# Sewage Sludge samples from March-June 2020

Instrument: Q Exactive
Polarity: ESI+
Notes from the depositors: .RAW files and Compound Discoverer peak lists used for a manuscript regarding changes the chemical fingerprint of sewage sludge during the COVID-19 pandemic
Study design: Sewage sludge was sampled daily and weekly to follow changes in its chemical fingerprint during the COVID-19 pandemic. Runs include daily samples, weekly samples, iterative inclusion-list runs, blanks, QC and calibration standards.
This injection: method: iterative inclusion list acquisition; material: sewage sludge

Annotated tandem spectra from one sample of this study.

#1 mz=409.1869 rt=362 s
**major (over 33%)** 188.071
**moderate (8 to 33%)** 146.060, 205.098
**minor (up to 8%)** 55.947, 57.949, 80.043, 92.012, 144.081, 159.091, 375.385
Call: Composition C22H25N4O4+; not identified further. Estimated probability 0.99.
Possible structures for C11H12N2O2 [2M+H]+ (probability): Tryptophan, NC(Cc1c[nH]c2ccccc12)C(=O)O (0.30); not listed (0.70)

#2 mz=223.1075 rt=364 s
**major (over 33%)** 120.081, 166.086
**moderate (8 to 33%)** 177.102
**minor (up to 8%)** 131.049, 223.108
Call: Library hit: Glycyl-L-phenylalanine; C11H14N2O3; [M+H]+; c1cccc(CC(NC(=O)CN)C(=O)O)c1.

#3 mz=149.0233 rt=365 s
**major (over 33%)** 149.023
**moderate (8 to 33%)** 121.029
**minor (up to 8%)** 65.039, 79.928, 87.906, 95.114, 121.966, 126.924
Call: Main product ions: 121.029 C7H5O2+, 65.039 C5H5+. Composition C8H5O3+; not identified further. Estimated probability 1.00.

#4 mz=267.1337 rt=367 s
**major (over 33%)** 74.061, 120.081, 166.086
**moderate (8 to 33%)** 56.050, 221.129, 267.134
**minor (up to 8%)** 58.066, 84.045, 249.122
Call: [M+H]+, C13H18N2O4, CC(O)C(N)C(=O)NC(Cc1ccccc1)C(=O)O, H-Thr-Phe-OH [level 2] Regioisomers cannot be ruled out by MS2.

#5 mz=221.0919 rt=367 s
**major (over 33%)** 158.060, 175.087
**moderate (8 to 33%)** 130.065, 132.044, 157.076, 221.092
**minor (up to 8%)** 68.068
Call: C11H13N2O3+; most likely C11H12N2O3 as [M+H]+. No structure assigned. Estimated probability 0.97.
Possible structures for C11H12N2O3 [M+H]+ (probability): Oxindolylalanine, NC(CC1C(=O)Nc2ccccc21)C(=O)O (0.38); O=C(O)C1CC2c3ccccc3NOC2N1 (0.04); 2-(3-amino-2-oxo-3,4-dihydro-1H-quinolin-4-yl)acetic acid, NC1C(=O)Nc2ccccc2C1CC(=O)O (0.04); O=C(O)C1CC2(O)c3ccccc3NC2N1 (0.03); not listed (0.51)
